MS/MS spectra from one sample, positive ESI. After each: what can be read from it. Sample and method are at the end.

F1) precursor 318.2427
MZ:74.097 | rel_int:17 | label:C4H12N+; MZ:159.117 | rel_int:4 | label:C12H15+; MZ:161.132 | rel_int:5 | label:C12H17+; MZ:173.132 | rel_int:7 | label:C13H17+; MZ:201.164 | rel_int:5 | label:C15H21+; MZ:220.908 | rel_int:6; MZ:221.154 | rel_int:6 | label:C14H21O2+ (C6H11N lost); MZ:229.195 | rel_int:13 | label:C17H25+ (C3H7NO2 lost); MZ:258.114 | rel_int:5; MZ:272.134 | rel_int:5; MZ:289.217 | rel_int:18 | label:C19H29O2+ (CH3N lost); MZ:300.126 | rel_int:4; MZ:300.198 | rel_int:5; MZ:318.243 | rel_int:100 | label:precursor
Best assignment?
Composition C20H32NO2+; not identified further. Retention 4.0 min.

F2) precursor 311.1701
MZ:59.050 | rel_int:49 | label:C3H7O+; MZ:89.060 | rel_int:35 | label:C4H9O2+; MZ:117.055 | rel_int:100 | label:C5H9O3+; MZ:135.080 | rel_int:16 | label:C9H11O+; MZ:145.101 | rel_int:21 | label:C11H13+; MZ:159.081 | rel_int:20 | label:C11H11O+; MZ:161.096 | rel_int:17 | label:C11H13O+; MZ:173.096 | rel_int:19; MZ:177.091 | rel_int:26 | label:C11H13O2+; MZ:191.107 | rel_int:16 | label:C12H15O2+; MZ:201.092 | rel_int:17; MZ:205.086 | rel_int:40; MZ:219.100 | rel_int:26; MZ:247.094 | rel_int:20
Identity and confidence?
C13H27O8+; most likely C13H26O8 as [M+H]+. No structure assigned. Retention 3.0 min.
Ranked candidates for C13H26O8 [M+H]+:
COC(=O)COCCOCCOCCOCCOCCO, p=0.15
other, p=0.85

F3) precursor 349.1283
MZ:157.101 | rel_int:62 | label:C12H13+; MZ:171.117 | rel_int:69 | label:C13H15+; MZ:185.097 | rel_int:59 | label:C13H13O+; MZ:197.096 | rel_int:64 | label:C14H13O+; MZ:201.090 | rel_int:56; MZ:211.111 | rel_int:68; MZ:215.107 | rel_int:67 | label:C14H15O2+; MZ:215.155 | rel_int:93; MZ:239.107 | rel_int:59 | label:C16H15O2+; MZ:243.103 | rel_int:72 | label:C15H15O3+; MZ:257.119 | rel_int:83 | label:C16H17O3+ (C2H4O4 lost); MZ:285.114 | rel_int:100 | label:C17H17O4+ (CH2O2 + H2O lost); MZ:303.123 | rel_int:96; MZ:331.121 | rel_int:65
What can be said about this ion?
C18H21O7+; most likely C18H20O7 as [M+H]+. No structure assigned. Retention 3.6 min.

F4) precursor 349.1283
MZ:171.117 | rel_int:34 | label:C13H15+; MZ:173.096 | rel_int:41 | label:C12H13O+; MZ:187.112 | rel_int:31 | label:C13H15O+; MZ:197.097 | rel_int:35 | label:C14H13O+; MZ:201.091 | rel_int:35 | label:C13H13O2+; MZ:215.106 | rel_int:43; MZ:229.123 | rel_int:38 | label:C15H17O2+; MZ:239.106 | rel_int:35; MZ:243.102 | rel_int:43 | label:C15H15O3+; MZ:257.117 | rel_int:46 | label:C16H17O3+ (C2H4O4 lost); MZ:285.113 | rel_int:48 | label:C17H17O4+ (CH2O2 + H2O lost); MZ:303.125 | rel_int:43; MZ:331.122 | rel_int:46; MZ:349.133 | rel_int:100 | label:precursor
Identity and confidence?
C18H21O7+; most likely C18H20O7 as [M+H]+. No structure assigned. Retention 3.2 min.

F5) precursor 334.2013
MZ:74.097 | rel_int:10 | label:C4H12N+; MZ:122.060 | rel_int:9 | label:C7H8NO+; MZ:124.112 | rel_int:5 | label:C8H14N+; MZ:197.096 | rel_int:3; MZ:217.838 | rel_int:7; MZ:228.104 | rel_int:3; MZ:242.118 | rel_int:2; MZ:260.129 | rel_int:3 | label:C15H18NO3+ (C4H10O lost); MZ:270.113 | rel_int:4; MZ:288.124 | rel_int:7; MZ:303.326 | rel_int:3; MZ:316.122 | rel_int:14; MZ:316.191 | rel_int:24 | label:C19H26NO3+ (H2O lost); MZ:334.201 | rel_int:100 | label:precursor
What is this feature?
Composition C19H28NO4+; not identified further. Retention 3.1 min.

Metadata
Source given for the study: environmental samples
MS platform: Q Exactive HF
Study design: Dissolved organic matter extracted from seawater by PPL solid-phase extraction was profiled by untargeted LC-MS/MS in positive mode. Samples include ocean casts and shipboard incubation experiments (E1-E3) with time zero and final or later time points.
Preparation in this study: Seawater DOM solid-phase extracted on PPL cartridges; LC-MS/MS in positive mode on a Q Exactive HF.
Run details: material: seawater dissolved organic matter; extract: PPL solid-phase extraction; method: LC-MS/MS positive mode, Q Exactive HF; setting: incubation experiment E3
Title: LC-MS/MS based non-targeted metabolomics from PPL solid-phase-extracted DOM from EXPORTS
Tags: DOM, LC-MS/MS
MassIVE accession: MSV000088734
